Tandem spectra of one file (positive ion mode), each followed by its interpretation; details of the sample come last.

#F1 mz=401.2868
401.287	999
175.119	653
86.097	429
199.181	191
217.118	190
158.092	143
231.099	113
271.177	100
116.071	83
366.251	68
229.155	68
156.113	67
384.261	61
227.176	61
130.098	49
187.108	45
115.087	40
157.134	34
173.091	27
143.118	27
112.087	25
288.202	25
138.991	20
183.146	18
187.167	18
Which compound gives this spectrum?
leucylisoleucylarginine, CCC(C)C(NC(=O)C(N)CC(C)C)C(=O)NC(CCCN=C(N)N)C(=O)O or a close isomer (C18H36N6O4, [M+H]+). Elutes at 1.5 min.
Assigned peaks: 86.097: C5H12N+; 115.087: C5H11N2O+; 116.071: C5H10NO2+; 130.098: C5H12N3O+; 143.118: C7H15N2O+; 156.113: C7H14N3O+; 157.134: C8H17N2O+; 158.092: C6H12N3O2+; 173.091: C7H13N2O3+; 175.119: C6H15N4O2+; 187.108: C8H15N2O3+; 199.181: C11H23N2O+; 217.118: C9H17N2O4+; 227.176: C12H23N2O2+; 229.155: C11H21N2O3+; 271.177: C12H23N4O3+; 366.251: C18H32N5O3+ loss of H2O + NH3; 384.261: C18H34N5O4+ loss of NH3; 401.287: C18H37N6O4+ (precursor)

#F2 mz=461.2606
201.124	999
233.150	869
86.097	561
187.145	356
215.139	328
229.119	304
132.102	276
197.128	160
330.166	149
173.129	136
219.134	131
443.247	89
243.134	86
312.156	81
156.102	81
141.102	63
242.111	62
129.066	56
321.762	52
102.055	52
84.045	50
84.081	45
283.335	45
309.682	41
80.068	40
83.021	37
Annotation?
Likely formula C20H36N4O8 ([M+H]+, ion C20H37N4O8+). Elutes at 2.4 min.
Assigned peaks: 84.045: C4H6NO+; 84.081: C5H10N+; 86.097: C5H12N+; 102.055: C4H8NO2+; 129.066: C5H9N2O2+; 132.102: C6H14NO2+; 141.102: C7H13N2O+; 156.102: C8H14NO2+; 173.129: C8H17N2O2+; 187.145: C9H19N2O2+; 197.128: C10H17N2O2+; 201.124: C9H17N2O3+; 215.139: C10H19N2O3+; 219.134: C9H19N2O4+; 229.119: C10H17N2O4+; 233.150: C10H21N2O4+; 243.134: C11H19N2O4+; 312.156: C14H22N3O5+; 330.166: C14H24N3O6+

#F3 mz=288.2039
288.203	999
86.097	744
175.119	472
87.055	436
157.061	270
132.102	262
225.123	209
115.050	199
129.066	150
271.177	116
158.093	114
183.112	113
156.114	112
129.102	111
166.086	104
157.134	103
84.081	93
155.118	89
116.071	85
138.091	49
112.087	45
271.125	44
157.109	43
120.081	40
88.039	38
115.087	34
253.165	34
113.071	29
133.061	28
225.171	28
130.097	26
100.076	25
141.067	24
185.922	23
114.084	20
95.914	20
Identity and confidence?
Likely formula C12H25N5O3 ([M+H]+, ion C12H26N5O3+). Likely class: Carboxylic acids and derivatives. Elutes at 1.6 min.
Assigned peaks: 84.081: C5H10N+; 86.097: C5H12N+; 87.055: C3H7N2O+; 88.039: C3H6NO2+; 112.087: C5H10N3+; 115.050: C4H7N2O2+; 115.087: C5H11N2O+; 116.071: C5H10NO2+; 120.081: C8H10N+; 129.066: C5H9N2O2+; 129.102: C6H13N2O+; 132.102: C6H14NO2+; 138.091: C8H12NO+; 155.118: C8H15N2O+; 156.114: C7H14N3O+; 157.061: C6H9N2O3+; 157.109: C6H13N4O+; 157.134: C8H17N2O+; 158.093: C6H12N3O2+; 166.086: C9H12NO2+; 175.119: C6H15N4O2+; 183.112: C9H15N2O2+; 253.165: C12H21N4O2+ loss of H2O + NH3; 271.177: C12H23N4O3+ loss of NH3; 288.203: C12H26N5O3+ (precursor)

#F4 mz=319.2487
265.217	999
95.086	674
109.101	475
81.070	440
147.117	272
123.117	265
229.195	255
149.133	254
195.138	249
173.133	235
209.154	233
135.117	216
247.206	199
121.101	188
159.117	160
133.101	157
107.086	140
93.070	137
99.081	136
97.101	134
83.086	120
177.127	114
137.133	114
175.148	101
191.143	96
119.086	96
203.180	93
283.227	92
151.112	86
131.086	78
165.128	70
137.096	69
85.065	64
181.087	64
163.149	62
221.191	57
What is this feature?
Likely formula C17H34O5 ([M+H]+, ion C17H35O5+). Likely class: Fatty Acyls. Elutes at 3.3 min.
Assigned peaks: 81.070: C6H9+; 83.086: C6H11+; 85.065: C5H9O+; 93.070: C7H9+; 95.086: C7H11+; 97.101: C7H13+; 99.081: C6H11O+; 107.086: C8H11+; 109.101: C8H13+; 119.086: C9H11+; 121.101: C9H13+; 123.117: C9H15+; 131.086: C10H11+; 133.101: C10H13+; 135.117: C10H15+; 137.096: C9H13O+; 137.133: C10H17+; 147.117: C11H15+; 149.133: C11H17+; 151.112: C10H15O+; 159.117: C12H15+; 163.149: C12H19+; 165.128: C11H17O+; 173.133: C13H17+; 175.148: C13H19+; 203.180: C15H23+; 221.191: C15H25O+ loss of C2H10O4; 229.195: C17H25+ loss of H10O5; 247.206: C17H27O+ loss of H8O4; 265.217: C17H29O2+ loss of 3 H2O; 283.227: C17H31O3+ loss of 2 H2O

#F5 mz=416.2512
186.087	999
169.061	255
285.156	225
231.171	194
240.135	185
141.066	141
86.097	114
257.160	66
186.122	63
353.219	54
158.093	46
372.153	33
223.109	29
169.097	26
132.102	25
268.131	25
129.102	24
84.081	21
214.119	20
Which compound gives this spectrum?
Likely formula C18H33N5O6 ([M+H]+, ion C18H34N5O6+). Elutes at 1.9 min.
Assigned peaks: 86.097: C5H12N+; 141.066: C6H9N2O2+; 158.093: C6H12N3O2+; 169.061: C7H9N2O3+; 186.087: C7H12N3O3+; 231.171: C11H23N2O3+; 240.135: C11H18N3O3+; 257.160: C11H21N4O3+; 285.156: C12H21N4O4+; 353.219: C17H29N4O4+ loss of CH5NO2

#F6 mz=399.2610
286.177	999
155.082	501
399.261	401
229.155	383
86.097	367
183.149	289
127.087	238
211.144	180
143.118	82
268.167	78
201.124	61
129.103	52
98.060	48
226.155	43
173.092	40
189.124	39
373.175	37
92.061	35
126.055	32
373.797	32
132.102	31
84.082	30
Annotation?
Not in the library, but it fragments like diprotin A (CCC(C)C(N)C(=O)N1CCCC1C(=O)NC(C(=O)O)C(C)CC) offset by +57.0215 = +C2H3NO. (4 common, 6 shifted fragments) Ion C19H35N4O5+, neutral C19H34N4O5. The formula is firmer than the structure. Elutes at 2.4 min.
Assigned peaks: 84.082: C5H10N+; 86.097: C5H12N+; 98.060: C5H8NO+; 126.055: C6H8NO2+; 127.087: C6H11N2O+; 129.103: C6H13N2O+; 132.102: C6H14NO2+; 143.118: C7H15N2O+; 155.082: C7H11N2O2+; 173.092: C7H13N2O3+; 183.149: C10H19N2O+; 189.124: C8H17N2O3+; 211.144: C11H19N2O2+; 229.155: C11H21N2O3+; 268.167: C13H22N3O3+; 286.177: C13H24N3O4+; 399.261: C19H35N4O5+ (precursor)

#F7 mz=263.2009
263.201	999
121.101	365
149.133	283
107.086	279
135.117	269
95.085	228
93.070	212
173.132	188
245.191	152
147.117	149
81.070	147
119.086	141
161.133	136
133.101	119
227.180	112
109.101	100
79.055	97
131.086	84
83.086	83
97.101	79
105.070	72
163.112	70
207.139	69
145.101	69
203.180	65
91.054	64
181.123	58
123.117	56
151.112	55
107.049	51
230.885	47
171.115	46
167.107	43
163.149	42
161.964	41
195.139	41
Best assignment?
The ion is C17H27O2+. Elutes at 3.1 min.
Assigned peaks: 79.055: C6H7+; 81.070: C6H9+; 83.086: C6H11+; 91.054: C7H7+; 93.070: C7H9+; 95.085: C7H11+; 97.101: C7H13+; 105.070: C8H9+; 107.049: C7H7O+; 107.086: C8H11+; 109.101: C8H13+; 119.086: C9H11+; 121.101: C9H13+; 123.117: C9H15+; 131.086: C10H11+; 133.101: C10H13+; 135.117: C10H15+; 145.101: C11H13+; 147.117: C11H15+; 149.133: C11H17+; 151.112: C10H15O+; 161.133: C12H17+; 163.112: C11H15O+; 163.149: C12H19+; 167.107: C10H15O2+ loss of C7H12; 173.132: C13H17+ loss of C4H10O2; 181.123: C11H17O2+ loss of C6H10; 195.139: C12H19O2+ loss of C5H8; 203.180: C15H23+ loss of C2H4O2; 227.180: C17H23+ loss of 2 H2O; 245.191: C17H25O+ loss of H2O; 263.201: C17H27O2+ (precursor)

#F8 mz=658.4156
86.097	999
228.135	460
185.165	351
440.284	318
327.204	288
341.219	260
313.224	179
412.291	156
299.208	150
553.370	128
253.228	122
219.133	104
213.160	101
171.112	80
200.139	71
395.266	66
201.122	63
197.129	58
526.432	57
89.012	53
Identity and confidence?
Likely formula C30H55N7O9 ([M+H]+, ion C30H56N7O9+). Elutes at 2.6 min.
Assigned peaks: 86.097: C5H12N+; 171.112: C8H15N2O2+; 185.165: C10H21N2O+; 197.129: C10H17N2O2+; 213.160: C11H21N2O2+; 219.133: C9H19N2O4+; 228.135: C10H18N3O3+; 253.228: C15H29N2O+; 299.208: C14H27N4O3+; 313.224: C15H29N4O3+; 327.204: C15H27N4O4+; 526.432: C28H56N5O4+; 553.370: C27H49N6O6+

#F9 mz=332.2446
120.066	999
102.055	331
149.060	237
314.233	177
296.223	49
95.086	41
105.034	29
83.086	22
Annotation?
Likely formula C17H33NO5 ([M+H]+, ion C17H34NO5+). Elutes at 3.6 min.
Possible structures for C17H33NO5 [M+H]+ (probability): CCCCCCCCCCC(O)CC(=O)NC(C(=O)O)C(C)O (in silico) 6%; CC(O)C(NC(=O)CCCCCCCCCCCCO)C(=O)O (in silico) 3%; 4-hydroxy-2-(3-hydroxytridecanoylamino)butanoic acid, CCCCCCCCCCC(O)CC(=O)NC(CCO)C(=O)O (in silico) 3%; not listed 88%
Assigned peaks: 95.086: C7H11+; 102.055: C4H8NO2+; 120.066: C4H10NO3+; 149.060: C9H9O2+; 296.223: C17H30NO3+ loss of 2 H2O; 314.233: C17H32NO4+ loss of H2O

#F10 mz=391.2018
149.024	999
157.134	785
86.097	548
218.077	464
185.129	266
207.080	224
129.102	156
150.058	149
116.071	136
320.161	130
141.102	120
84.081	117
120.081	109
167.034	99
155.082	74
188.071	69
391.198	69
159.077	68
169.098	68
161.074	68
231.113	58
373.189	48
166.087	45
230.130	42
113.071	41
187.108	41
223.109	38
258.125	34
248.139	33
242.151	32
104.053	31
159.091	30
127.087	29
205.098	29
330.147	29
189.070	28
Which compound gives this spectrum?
Likely formula C16H30N4O5S ([M+H]+, ion C16H31N4O5S+). Elutes at 2.0 min.
Possible structures for C16H30N4O5S [M+H]+ (probability): CSCCC(NC(=O)CNC(=O)C(CC(C)C)NC(=O)C(C)N)C(=O)O (in silico) 7%; CCC(C)C(NC(=O)C(C)N)C(=O)NCC(=O)NC(CCSC)C(=O)O (in silico) 3%; not listed 90%
Assigned peaks: 84.081: C5H10N+; 86.097: C5H12N+; 113.071: C5H9N2O+; 116.071: C5H10NO2+; 120.081: C8H10N+; 129.102: C6H13N2O+; 141.102: C7H13N2O+; 149.024: C8H5O3+; 150.058: C5H12NO2S+; 155.082: C7H11N2O2+; 157.134: C8H17N2O+; 159.077: C6H11N2O3+; 161.074: C6H13N2OS+; 166.087: C9H12NO2+; 167.034: C8H7O4+; 169.098: C8H13N2O2+; 185.129: C9H17N2O2+; 187.108: C8H15N2O3+; 188.071: C11H10NO2+; 218.077: C7H12N3O5+; 230.130: C13H16N3O+; 231.113: C13H15N2O2+; 391.198: C16H31N4O5S+ (precursor)

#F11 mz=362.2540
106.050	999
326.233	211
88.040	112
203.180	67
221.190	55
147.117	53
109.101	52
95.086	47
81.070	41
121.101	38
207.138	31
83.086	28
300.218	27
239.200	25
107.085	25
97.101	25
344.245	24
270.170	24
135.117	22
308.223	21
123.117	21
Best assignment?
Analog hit: FA 15:1 amide of serine | [M+H]+ | delta +34.0055 | +H2O2. 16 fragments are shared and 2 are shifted. Likely C18H35NO6, observed as [M+H]+. The formula is firmer than the structure. Elutes at 3.2 min.
Assigned peaks: 81.070: C6H9+; 83.086: C6H11+; 88.040: C3H6NO2+; 95.086: C7H11+; 97.101: C7H13+; 106.050: C3H8NO3+; 107.085: C8H11+; 109.101: C8H13+; 121.101: C9H13+; 123.117: C9H15+; 135.117: C10H15+; 239.200: C15H27O2+; 344.245: C18H34NO5+ loss of H2O

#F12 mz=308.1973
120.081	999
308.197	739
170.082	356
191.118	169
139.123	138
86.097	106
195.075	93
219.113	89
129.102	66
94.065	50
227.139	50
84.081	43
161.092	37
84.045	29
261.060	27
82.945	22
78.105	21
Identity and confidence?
The ion is C16H26N3O3+. Elutes at 1.5 min.
Assigned peaks: 84.081: C5H10N+; 86.097: C5H12N+; 94.065: C6H8N+; 120.081: C8H10N+; 129.102: C6H13N2O+; 139.123: C8H15N2+; 170.082: C8H12NO3+; 191.118: C11H15N2O+; 219.113: C12H15N2O2+ loss of C4H11NO; 227.139: C11H19N2O3+ loss of C5H7N; 308.197: C16H26N3O3+ (precursor)

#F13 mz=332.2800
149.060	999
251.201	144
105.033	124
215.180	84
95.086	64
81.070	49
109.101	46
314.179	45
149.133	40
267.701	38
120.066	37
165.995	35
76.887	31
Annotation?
Precursor ion composition C18H38NO4+; no structure assigned. Elutes at 3.7 min.
Assigned peaks: 81.070: C6H9+; 95.086: C7H11+; 105.033: C7H5O+; 109.101: C8H13+; 149.133: C11H17+; 215.180: C16H23+; 251.201: C16H27O2+ loss of C2H11NO2

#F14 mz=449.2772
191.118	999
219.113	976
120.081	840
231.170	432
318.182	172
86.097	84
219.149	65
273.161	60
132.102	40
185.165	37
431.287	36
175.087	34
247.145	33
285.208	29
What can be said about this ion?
Likely formula C23H36N4O5 ([M+H]+, ion C23H37N4O5+). Elutes at 2.9 min.
Assigned peaks: 86.097: C5H12N+; 120.081: C8H10N+; 132.102: C6H14NO2+; 191.118: C11H15N2O+; 219.113: C12H15N2O2+; 219.149: C13H19N2O+; 231.170: C11H23N2O3+; 273.161: C16H21N2O2+; 318.182: C17H24N3O3+

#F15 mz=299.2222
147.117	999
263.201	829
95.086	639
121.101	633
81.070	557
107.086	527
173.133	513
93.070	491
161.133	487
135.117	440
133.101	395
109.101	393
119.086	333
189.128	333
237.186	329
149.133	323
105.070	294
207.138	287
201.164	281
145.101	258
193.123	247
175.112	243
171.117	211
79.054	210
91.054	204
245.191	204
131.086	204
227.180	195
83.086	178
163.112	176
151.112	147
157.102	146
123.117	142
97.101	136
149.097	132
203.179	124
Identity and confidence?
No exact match. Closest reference: 8-hydroxy-8-(3-octyloxiran-2-yl)octanoic acid, CCCCCCCCC1OC1C(O)CCCCCCC(=O)O ([M+H]+ 315.2530), shifted by -16.0313 (-CH4). (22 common, 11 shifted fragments) Formula C17H30O4, [M+H]+. The formula is firmer than the structure. Elutes at 3.1 min.
Assigned peaks: 79.054: C6H7+; 81.070: C6H9+; 83.086: C6H11+; 91.054: C7H7+; 93.070: C7H9+; 95.086: C7H11+; 97.101: C7H13+; 105.070: C8H9+; 107.086: C8H11+; 109.101: C8H13+; 119.086: C9H11+; 121.101: C9H13+; 123.117: C9H15+; 131.086: C10H11+; 133.101: C10H13+; 135.117: C10H15+; 145.101: C11H13+; 147.117: C11H15+; 149.097: C10H13O+; 149.133: C11H17+; 151.112: C10H15O+; 157.102: C12H13+; 161.133: C12H17+; 163.112: C11H15O+; 227.180: C17H23+ loss of H8O4; 245.191: C17H25O+ loss of 3 H2O; 263.201: C17H27O2+ loss of 2 H2O

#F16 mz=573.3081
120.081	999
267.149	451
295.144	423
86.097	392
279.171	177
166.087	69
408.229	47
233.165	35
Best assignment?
Likely formula C33H40N4O5 ([M+H]+, ion C33H41N4O5+). Elutes at 3.7 min.
Possible structures for C33H40N4O5 [M+H]+ (probability): CC(C)CC(NC(=O)C(Cc1ccccc1)NC(=O)C(N)Cc1ccccc1)C(=O)NC(Cc1ccccc1)C(=O)O (in silico) 15%; CCC(C)C(NC(=O)C(Cc1ccccc1)NC(=O)C(N)Cc1ccccc1)C(=O)NC(Cc1ccccc1)C(=O)O (in silico) 6%; not listed 79%
Assigned peaks: 86.097: C5H12N+; 120.081: C8H10N+; 166.087: C9H12NO2+; 267.149: C17H19N2O+; 279.171: C15H23N2O3+; 295.144: C18H19N2O2+; 408.229: C24H30N3O3+

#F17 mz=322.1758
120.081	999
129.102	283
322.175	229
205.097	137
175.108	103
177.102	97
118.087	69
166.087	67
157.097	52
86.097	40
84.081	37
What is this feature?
Likely formula C16H23N3O4 ([M+H]+, ion C16H24N3O4+). Elutes at 2.2 min.
Assigned peaks: 118.087: C5H12NO2+; 120.081: C8H10N+; 129.102: C6H13N2O+; 157.097: C7H13N2O2+; 166.087: C9H12NO2+; 175.108: C7H15N2O3+; 177.102: C10H13N2O+; 205.097: C11H13N2O2+; 322.175: C16H24N3O4+ (precursor)

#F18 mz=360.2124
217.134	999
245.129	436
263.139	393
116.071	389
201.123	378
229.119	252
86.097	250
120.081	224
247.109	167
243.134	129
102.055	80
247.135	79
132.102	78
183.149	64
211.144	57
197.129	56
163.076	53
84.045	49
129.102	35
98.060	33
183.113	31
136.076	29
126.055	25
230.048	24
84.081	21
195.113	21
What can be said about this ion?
Likely formula C16H29N3O6 ([M+H]+, ion C16H30N3O6+). Elutes at 2.1 min.
Assigned peaks: 84.045: C4H6NO+; 86.097: C5H12N+; 102.055: C4H8NO2+; 116.071: C5H10NO2+; 120.081: C8H10N+; 132.102: C6H14NO2+; 163.076: C10H11O2+; 183.149: C10H19N2O+; 197.129: C10H17N2O2+; 201.123: C9H17N2O3+; 211.144: C11H19N2O2+; 217.134: C13H17N2O+; 229.119: C10H17N2O4+; 243.134: C11H19N2O4+; 245.129: C14H17N2O2+; 247.109: C13H15N2O3+; 263.139: C14H19N2O3+ loss of C2H11NO3

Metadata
Organism: Bacillus subtilis
MS platform: Q Exactive
Study design: Bacillus subtilis variants recovered before (pre-ST) and after (post-ST) coculture with the soil fungus Setophoma terrestris were profiled by LC-MS/MS. The study asks how the metabolome changed, notably lipopeptides, and what drives the gain of antifungal activity. Many runs here (Bsub4_N) are bioactivity-guided fractions.
Data set: Bacillus-Fungus interaction IV
Repository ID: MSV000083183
